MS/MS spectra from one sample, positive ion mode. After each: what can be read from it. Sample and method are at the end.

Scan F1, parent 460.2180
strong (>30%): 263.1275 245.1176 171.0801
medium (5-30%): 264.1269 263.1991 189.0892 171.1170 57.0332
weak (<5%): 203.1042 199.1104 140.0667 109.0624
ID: Ion C21H34NO10+, likely [M+NH4]+ of C21H30O10; structure open. Confidence 0.94. It comes off at 0.9 min.
Peaks:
m/z 57.0332 C3H5O+
m/z 171.0801 C12H11O+
m/z 171.1170 C13H15+
m/z 189.0892 C12H13O2+
m/z 199.1104 C14H15O+
m/z 245.1176 C15H17O3+
m/z 263.1275 C15H19O4+
m/z 263.1991 C17H27O2+

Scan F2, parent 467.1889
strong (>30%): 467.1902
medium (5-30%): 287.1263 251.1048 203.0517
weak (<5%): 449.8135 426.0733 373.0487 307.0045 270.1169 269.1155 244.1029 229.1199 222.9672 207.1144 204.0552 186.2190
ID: Ion C21H32NaO10+, likely [M+Na]+ of C21H32O10; structure open. Confidence 0.92. It comes off at 0.9 min.
Peaks:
m/z 203.0517 C6H12NaO6+
m/z 229.1199 C13H18NaO2+
m/z 269.1155 C15H18NaO3+
m/z 287.1263 C15H20NaO4+
m/z 467.1902 precursor

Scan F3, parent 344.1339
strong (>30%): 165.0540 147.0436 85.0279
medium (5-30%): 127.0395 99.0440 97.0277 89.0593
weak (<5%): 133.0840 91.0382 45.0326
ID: Ion C15H22NO8+, likely [M+NH4]+ of C15H18O8; structure open. Likely class: Organooxygen compounds. Confidence 0.96. It comes off at 1.0 min.
Structure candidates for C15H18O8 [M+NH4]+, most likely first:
O=C(O)C=Cc1ccc(OC2OC(CO)C(O)C(O)C2O)cc1 (0.30)
Coumaroyl Hexoside, O=C(C=Cc1ccc(O)cc1)OC1OC(CO)C(O)C(O)C1O (0.08)
O=C(O)C=Cc1ccccc1OC1OC(CO)C(O)C(O)C1O (0.05)
none of these (0.57)
Peaks:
m/z 45.0326 C2H5O+
m/z 85.0279 C4H5O2+
m/z 89.0593 C4H9O2+
m/z 91.0382 C3H7O3+
m/z 97.0277 C5H5O2+
m/z 99.0440 C5H7O2+
m/z 127.0395 C6H7O3+
m/z 147.0436 C9H7O2+
m/z 165.0540 C9H9O3+

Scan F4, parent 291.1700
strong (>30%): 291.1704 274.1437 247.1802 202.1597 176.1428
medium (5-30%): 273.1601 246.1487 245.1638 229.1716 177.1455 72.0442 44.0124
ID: Ion formula C16H23N2O3+; adduct and structure open. Confidence 0.98. It comes off at 1.4 min.
Peaks:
m/z 44.0124 CH2NO+
m/z 72.0442 C3H6NO+
m/z 176.1428 C12H18N+
m/z 202.1597 C14H20N+
m/z 245.1638 C15H21N2O+
m/z 246.1487 C15H20NO2+
m/z 247.1802 C15H23N2O+
m/z 273.1601 C16H21N2O2+
m/z 274.1437 C16H20NO3+
m/z 291.1704 precursor

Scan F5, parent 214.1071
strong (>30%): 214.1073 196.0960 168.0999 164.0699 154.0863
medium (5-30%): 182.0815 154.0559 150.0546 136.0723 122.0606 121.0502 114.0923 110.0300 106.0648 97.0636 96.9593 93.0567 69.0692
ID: Ion C10H16NO4+, likely [M+H]+ of C10H15NO4; structure open. Confidence 0.94. It comes off at 1.4 min.
Peaks:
m/z 69.0692 C5H9+
m/z 93.0567 C6H7N+•
m/z 97.0636 C6H9O+
m/z 106.0648 C7H8N+
m/z 121.0502 C4H9O4+
m/z 122.0606 C7H8NO+
m/z 150.0546 C8H8NO2+
m/z 154.0863 C8H12NO2+
m/z 164.0699 C9H10NO2+
m/z 182.0815 C9H12NO3+
m/z 196.0960 C10H14NO3+
m/z 214.1073 precursor

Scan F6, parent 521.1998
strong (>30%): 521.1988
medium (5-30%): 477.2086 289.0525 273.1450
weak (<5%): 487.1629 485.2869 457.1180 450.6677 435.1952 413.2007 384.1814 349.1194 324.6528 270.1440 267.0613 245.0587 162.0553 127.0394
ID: Ion C24H34NaO11+, likely [M+Na]+ of C24H34O11; structure open. Confidence 0.93. It comes off at 1.6 min.
Peaks:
m/z 127.0394 C6H7O3+
m/z 245.0587 C17H9O2+
m/z 267.0613 C14H12NaO4+
m/z 273.1450 C15H22NaO3+
m/z 435.1952 C21H32NaO8+
m/z 477.2086 C23H34NaO9+
m/z 521.1988 precursor

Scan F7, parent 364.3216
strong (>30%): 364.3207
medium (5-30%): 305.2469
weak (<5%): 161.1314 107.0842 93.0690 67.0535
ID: Ion C23H42NO2+, likely [M]+ of C23H42NO2; structure open. Confidence 0.92. It comes off at 1.8 min.
Peaks:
m/z 67.0535 C5H7+
m/z 93.0690 C7H9+
m/z 107.0842 C8H11+
m/z 161.1314 C12H17+
m/z 305.2469 C20H33O2+
m/z 364.3207 precursor

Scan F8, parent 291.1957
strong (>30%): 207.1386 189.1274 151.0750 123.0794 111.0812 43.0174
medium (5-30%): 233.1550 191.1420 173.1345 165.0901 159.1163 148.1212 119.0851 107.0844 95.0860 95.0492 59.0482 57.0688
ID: Ion formula C18H27O3+; adduct and structure open. Confidence 0.97. It comes off at 1.9 min.
Peaks:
m/z 43.0174 C2H3O+
m/z 57.0688 C4H9+
m/z 59.0482 C3H7O+
m/z 95.0492 C6H7O+
m/z 95.0860 C7H11+
m/z 107.0844 C8H11+
m/z 111.0812 C7H11O+
m/z 119.0851 C9H11+
m/z 123.0794 C8H11O+
m/z 151.0750 C9H11O2+
m/z 159.1163 C12H15+
m/z 165.0901 C10H13O2+
m/z 189.1274 C13H17O+
m/z 191.1420 C13H19O+
m/z 207.1386 C13H19O2+

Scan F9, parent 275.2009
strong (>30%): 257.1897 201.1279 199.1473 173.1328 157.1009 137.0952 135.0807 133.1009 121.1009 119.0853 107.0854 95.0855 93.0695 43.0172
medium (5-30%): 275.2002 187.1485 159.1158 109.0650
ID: Ion formula C18H27O2+; adduct and structure open. Likely class: Prenol lipids. Confidence 1.00. It comes off at 2.1 min.
Peaks:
m/z 43.0172 C2H3O+
m/z 93.0695 C7H9+
m/z 95.0855 C7H11+
m/z 107.0854 C8H11+
m/z 109.0650 C7H9O+
m/z 119.0853 C9H11+
m/z 121.1009 C9H13+
m/z 133.1009 C10H13+
m/z 135.0807 C9H11O+
m/z 137.0952 C9H13O+
m/z 157.1009 C12H13+
m/z 159.1158 C12H15+
m/z 173.1328 C13H17+
m/z 187.1485 C14H19+
m/z 199.1473 C15H19+
m/z 201.1279 C14H17O+
m/z 257.1897 C18H25O+
m/z 275.2002 precursor

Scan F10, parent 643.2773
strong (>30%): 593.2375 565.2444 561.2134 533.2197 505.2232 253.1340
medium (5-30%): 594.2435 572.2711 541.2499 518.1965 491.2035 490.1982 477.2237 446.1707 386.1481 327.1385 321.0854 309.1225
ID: Ion C35H39N4O8+, likely [M+H]+ of C35H38N4O8; structure open. Likely class: Tetrapyrroles and derivatives. Confidence 0.92. It comes off at 2.5 min.
Peaks:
m/z 253.1340 C16H17N2O+
m/z 309.1225 C18H17N2O3+
m/z 321.0854 C18H13N2O4+
m/z 327.1385 C23H19O2+
m/z 386.1481 C23H20N3O3+
m/z 518.1965 C33H28NO5+
m/z 533.2197 C32H29N4O4+
m/z 561.2134 C33H29N4O5+
m/z 565.2444 C33H33N4O5+
m/z 572.2711 C33H38N3O6+
m/z 593.2375 C34H33N4O6+

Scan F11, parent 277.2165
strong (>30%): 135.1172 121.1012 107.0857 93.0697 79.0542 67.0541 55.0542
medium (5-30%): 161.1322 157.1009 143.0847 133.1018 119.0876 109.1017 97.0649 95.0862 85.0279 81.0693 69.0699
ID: Ion formula C18H29O2+; adduct and structure open. Likely class: Fatty Acyls. Confidence 1.00. It comes off at 2.6 min.
Peaks:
m/z 55.0542 C4H7+
m/z 67.0541 C5H7+
m/z 69.0699 C5H9+
m/z 79.0542 C6H7+
m/z 81.0693 C6H9+
m/z 85.0279 C4H5O2+
m/z 93.0697 C7H9+
m/z 95.0862 C7H11+
m/z 97.0649 C6H9O+
m/z 107.0857 C8H11+
m/z 109.1017 C8H13+
m/z 121.1012 C9H13+
m/z 133.1018 C10H13+
m/z 135.1172 C10H15+
m/z 143.0847 C11H11+
m/z 161.1322 C12H17+

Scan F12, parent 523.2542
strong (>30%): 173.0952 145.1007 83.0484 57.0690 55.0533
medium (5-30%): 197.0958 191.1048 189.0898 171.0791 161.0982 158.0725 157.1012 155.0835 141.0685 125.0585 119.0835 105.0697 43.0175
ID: Ion formula C27H39O10+; adduct and structure open. Confidence 1.00. It comes off at 2.8 min.
Peaks:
m/z 43.0175 C2H3O+
m/z 55.0533 C4H7+
m/z 57.0690 C4H9+
m/z 83.0484 C5H7O+
m/z 105.0697 C8H9+
m/z 125.0585 C7H9O2+
m/z 141.0685 C11H9+
m/z 145.1007 C11H13+
m/z 157.1012 C12H13+
m/z 158.0725 C11H10O+•
m/z 171.0791 C12H11O+
m/z 173.0952 C12H13O+
m/z 189.0898 C12H13O2+
m/z 191.1048 C12H15O2+
m/z 197.0958 C14H13O+

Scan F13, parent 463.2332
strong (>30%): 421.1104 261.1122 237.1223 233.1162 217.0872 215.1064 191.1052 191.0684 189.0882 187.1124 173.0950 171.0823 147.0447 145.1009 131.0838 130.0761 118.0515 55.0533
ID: Ion formula C25H35O8+; adduct and structure open. Confidence 0.92. It comes off at 2.8 min.
Peaks:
m/z 55.0533 C4H7+
m/z 145.1009 C11H13+
m/z 147.0447 C9H7O2+
m/z 173.0950 C12H13O+
m/z 187.1124 C13H15O+
m/z 191.0684 C11H11O3+
m/z 191.1052 C12H15O2+
m/z 215.1064 C14H15O2+
m/z 233.1162 C14H17O3+
m/z 261.1122 C15H17O4+

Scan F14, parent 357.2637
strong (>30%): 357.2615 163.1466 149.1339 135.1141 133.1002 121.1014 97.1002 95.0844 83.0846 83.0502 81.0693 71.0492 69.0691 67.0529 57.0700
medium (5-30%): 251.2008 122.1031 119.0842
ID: Ion C20H37O5+, likely [M+H]+ of C20H36O5; structure open. Confidence 0.92. It comes off at 2.9 min.
Peaks:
m/z 57.0700 C4H9+
m/z 67.0529 C5H7+
m/z 69.0691 C5H9+
m/z 71.0492 C4H7O+
m/z 81.0693 C6H9+
m/z 83.0846 C6H11+
m/z 95.0844 C7H11+
m/z 97.1002 C7H13+
m/z 119.0842 C9H11+
m/z 121.1014 C9H13+
m/z 133.1002 C10H13+
m/z 163.1466 C12H19+
m/z 251.2008 C16H27O2+
m/z 357.2615 precursor

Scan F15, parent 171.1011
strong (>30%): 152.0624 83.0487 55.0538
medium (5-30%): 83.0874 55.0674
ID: Ion formula C9H15O3+; adduct and structure open. Confidence 0.99. It comes off at 3.3 min.
Structure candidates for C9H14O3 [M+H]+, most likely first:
4-hydroxybut-2-enyl 3-methylbut-2-enoate, CC(C)=CC(=O)OCC=CCO (0.13)
4-hydroxybut-2-enyl 2-methylbut-2-enoate, CC=C(C)C(=O)OCC=CCO (0.12)
3-oxobutyl 2-methylbut-2-enoate, CC=C(C)C(=O)OCCC(C)=O (0.09)
3-oxobutyl 3-methylbut-2-enoate, CC(=O)CCOC(=O)C=C(C)C (0.05)
none of these (0.61)
Peaks:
m/z 55.0538 C4H7+
m/z 83.0487 C5H7O+

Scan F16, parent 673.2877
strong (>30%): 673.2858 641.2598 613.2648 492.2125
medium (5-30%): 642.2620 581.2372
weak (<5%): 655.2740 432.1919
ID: Ion C36H41N4O9+, likely [M+H]+ of C36H40N4O9; structure open. Likely class: Tetrapyrroles and derivatives. Confidence 0.98. It comes off at 3.4 min.
Peaks:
m/z 581.2372 C33H33N4O6+
m/z 613.2648 C34H37N4O7+
m/z 641.2598 C35H37N4O8+
m/z 655.2740 C36H39N4O8+
m/z 673.2858 precursor

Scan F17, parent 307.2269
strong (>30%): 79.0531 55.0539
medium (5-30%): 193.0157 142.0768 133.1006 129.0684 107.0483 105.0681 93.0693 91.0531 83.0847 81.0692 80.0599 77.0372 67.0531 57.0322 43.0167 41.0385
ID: Ion C19H31O3+, likely [M+H]+ of C19H30O3; structure open. Confidence 0.83. It comes off at 3.9 min.
Peaks:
m/z 41.0385 C3H5+
m/z 43.0167 C2H3O+
m/z 55.0539 C4H7+
m/z 57.0322 C3H5O+
m/z 67.0531 C5H7+
m/z 77.0372 C6H5+
m/z 79.0531 C6H7+
m/z 81.0692 C6H9+
m/z 83.0847 C6H11+
m/z 91.0531 C7H7+
m/z 93.0693 C7H9+
m/z 107.0483 C7H7O+
m/z 129.0684 C10H9+
m/z 133.1006 C10H13+

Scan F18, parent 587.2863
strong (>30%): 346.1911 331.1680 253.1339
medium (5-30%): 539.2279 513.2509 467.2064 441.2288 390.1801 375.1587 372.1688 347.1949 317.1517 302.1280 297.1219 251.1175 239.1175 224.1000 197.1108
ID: Ion C33H39N4O6+, likely [M+H]+ of C33H38N4O6; structure open. Likely class: Tetrapyrroles and derivatives. Confidence 0.90. It comes off at 4.0 min.
Structure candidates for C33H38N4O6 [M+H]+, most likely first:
CCC1=C(C)C(=Cc2[nH]c(C=C3N=C(C=C4NC(=O)C(C)=C4CC)C(C)=C3CCC(=O)O)c(CCC(=O)O)c2C)NC1=O (0.07)
CCC1=C(C)C(=O)NC1=CC1=NC(=Cc2[nH]c(C=C3NC(=O)C(C)=C3CC)c(C)c2CCC(=O)O)C(CCC(=O)O)=C1C (0.05)
none of these (0.88)
Peaks:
m/z 239.1175 C15H15N2O+
m/z 251.1175 C16H15N2O+
m/z 253.1339 C16H17N2O+
m/z 297.1219 C17H17N2O3+
m/z 302.1280 C19H16N3O+
m/z 317.1517 C22H21O2+
m/z 331.1680 C23H23O2+
m/z 346.1911 C22H24N3O+
m/z 372.1688 C23H22N3O2+
m/z 375.1587 C24H23O4+
m/z 390.1801 C23H24N3O3+
m/z 441.2288 C27H29N4O2+
m/z 467.2064 C28H27N4O3+
m/z 513.2509 C30H33N4O4+
m/z 539.2279 C31H31N4O5+

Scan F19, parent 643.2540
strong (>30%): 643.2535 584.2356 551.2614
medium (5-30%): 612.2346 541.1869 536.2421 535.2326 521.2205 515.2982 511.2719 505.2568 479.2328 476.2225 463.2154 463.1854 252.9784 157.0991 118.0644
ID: No confident match or formula. It comes off at 5.2 min.

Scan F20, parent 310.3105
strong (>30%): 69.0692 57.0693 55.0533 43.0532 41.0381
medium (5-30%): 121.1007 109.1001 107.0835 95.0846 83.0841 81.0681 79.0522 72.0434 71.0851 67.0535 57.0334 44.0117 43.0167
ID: Ion formula C20H40NO+; adduct and structure open. Confidence 0.99. It comes off at 5.3 min.
Peaks:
m/z 41.0381 C3H5+
m/z 43.0167 C2H3O+
m/z 43.0532 C3H7+
m/z 55.0533 C4H7+
m/z 57.0334 C3H5O+
m/z 57.0693 C4H9+
m/z 67.0535 C5H7+
m/z 69.0692 C5H9+
m/z 71.0851 C5H11+
m/z 72.0434 C3H6NO+
m/z 83.0841 C6H11+
m/z 95.0846 C7H11+
m/z 109.1001 C8H13+
m/z 121.1007 C9H13+

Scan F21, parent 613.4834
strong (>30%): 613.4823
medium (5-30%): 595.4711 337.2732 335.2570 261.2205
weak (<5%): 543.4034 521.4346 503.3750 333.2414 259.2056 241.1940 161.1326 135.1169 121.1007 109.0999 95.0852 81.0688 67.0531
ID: Ion formula probably C39H65O5+. It comes off at 5.6 min.
Peaks:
m/z 67.0531 C5H7+
m/z 81.0688 C6H9+
m/z 95.0852 C7H11+
m/z 109.0999 C8H13+
m/z 121.1007 C9H13+
m/z 135.1169 C10H15+
m/z 161.1326 C12H17+
m/z 241.1940 C18H25+
m/z 259.2056 C18H27O+
m/z 261.2205 C18H29O+
m/z 333.2414 C21H33O3+
m/z 335.2570 C21H35O3+
m/z 337.2732 C21H37O3+
m/z 503.3750 C31H51O5+
m/z 521.4346 C36H57O2+
m/z 543.4034 C34H55O5+
m/z 595.4711 C39H63O4+
m/z 613.4823 precursor

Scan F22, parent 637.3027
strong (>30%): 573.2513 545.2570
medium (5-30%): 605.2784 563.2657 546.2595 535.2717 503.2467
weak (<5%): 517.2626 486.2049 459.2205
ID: Ion C37H41N4O6+, likely [M+H]+ of C37H40N4O6; structure open. Likely class: Tetrapyrroles and derivatives. Confidence 0.97. It comes off at 5.9 min.
Structure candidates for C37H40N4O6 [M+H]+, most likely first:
C=Cc1c(C)c2cc3nc(c(CC(=O)OC)c4nc(cc5[nH]c(cc1[nH]2)c(C)c5CC)C(C)=C4C(=O)OC)C(=CCC(=O)OC)C3C (0.26)
C=Cc1c(C)c2cc3nc(c(CCC(=O)OC)c4nc(cc5[nH]c(cc1[nH]2)c(C)c5CC)C(C)=C4C(=O)OC)C(CCC(=O)O)=C3C (0.03)
none of these (0.71)
Peaks:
m/z 459.2205 C23H31N4O6+
m/z 486.2049 C33H28NO3+
m/z 535.2717 C33H35N4O3+
m/z 545.2570 C34H33N4O3+
m/z 563.2657 C34H35N4O4+
m/z 573.2513 C35H33N4O4+
m/z 605.2784 C36H37N4O5+

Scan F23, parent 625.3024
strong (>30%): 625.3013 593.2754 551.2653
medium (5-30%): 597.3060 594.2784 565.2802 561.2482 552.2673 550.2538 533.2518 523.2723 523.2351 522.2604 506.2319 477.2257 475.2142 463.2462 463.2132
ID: Ion C36H41N4O6+, likely [M+H]+ of C36H40N4O6; structure open. Likely class: Tetrapyrroles and derivatives. Confidence 0.97. It comes off at 6.0 min.
Structure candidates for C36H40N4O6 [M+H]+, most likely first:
CCC1c2cc3[nH]c4c(c3C)C(=O)C(C(=O)OC)c4c3nc(cc4[nH]c(cc(n2)C1C)c(C(C)=O)c4C)C(C)C3CCC(=O)OC (0.08)
COC(=O)CCC1=C(C)c2cc3[nH]c(cc3C)cc3[nH]c(cc4nc(cc1n2)C(CCC(=O)OC)=C4C)c(CCC(=O)OC)c3C (0.04)
none of these (0.88)
Peaks:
m/z 506.2319 C33H32NO4+
m/z 523.2351 C31H31N4O4+
m/z 523.2723 C32H35N4O3+
m/z 533.2518 C33H33N4O3+
m/z 550.2538 C35H36NO5+
m/z 551.2653 C33H35N4O4+
m/z 561.2482 C34H33N4O4+
m/z 565.2802 C34H37N4O4+
m/z 593.2754 C35H37N4O5+
m/z 597.3060 C35H41N4O5+
m/z 625.3013 precursor

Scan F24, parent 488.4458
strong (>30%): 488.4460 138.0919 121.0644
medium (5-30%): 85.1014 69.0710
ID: Ion formula C32H58NO2+; adduct and structure open. Likely class: Phenols. Confidence 1.00. It comes off at 7.3 min.
Peaks:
m/z 85.1014 C6H13+
m/z 121.0644 C8H9O+
m/z 138.0919 C8H12NO+
m/z 488.4460 precursor

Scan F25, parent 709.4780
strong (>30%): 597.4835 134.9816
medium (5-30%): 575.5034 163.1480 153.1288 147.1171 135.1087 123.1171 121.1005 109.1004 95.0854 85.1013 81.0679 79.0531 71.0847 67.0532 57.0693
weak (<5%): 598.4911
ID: Ion C38H71NaO8P+, likely [M+Na]+ of C38H71O8P; structure open. Likely class: Glycerophospholipids. Confidence 0.93. It comes off at 9.8 min.
Structure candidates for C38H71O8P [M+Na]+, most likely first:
CCCCCC=CCC=CCCCCCCCC(=O)OC(COC(=O)CCCCCCCCCCCCCCC)COP(=O)(O)OC (0.30)
CCCCCC=CCC=CCCCCCCCC(=O)OCC(COP(=O)(O)OC)OC(=O)CCCCCCCCCCCCCCC (in silico) (0.05)
CCCCCCC=CCC=CCCCCCCCC(=O)OC(COC(=O)CCCCCCCCCCCCCC)COP(=O)(O)OC (0.04)
CCCCCC=CCC=CCCCCCCCCCC(=O)OC(COC(=O)CCCCCCCCCCCCC)COP(=O)(O)OC (0.03)
none of these (0.58)
Peaks:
m/z 57.0693 C4H9+
m/z 67.0532 C5H7+
m/z 71.0847 C5H11+
m/z 79.0531 C6H7+
m/z 85.1013 C6H13+
m/z 95.0854 C7H11+
m/z 109.1004 C8H13+
m/z 121.1005 C9H13+
m/z 123.1171 C9H15+
m/z 134.9816 CH5NaO4P+
m/z 147.1171 C11H15+
m/z 163.1480 C12H19+

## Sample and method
Organism or sample type: Thapsia garganica
Preparation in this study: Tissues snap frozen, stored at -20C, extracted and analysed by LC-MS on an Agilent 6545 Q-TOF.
Title: Thapsia Chemical Defense
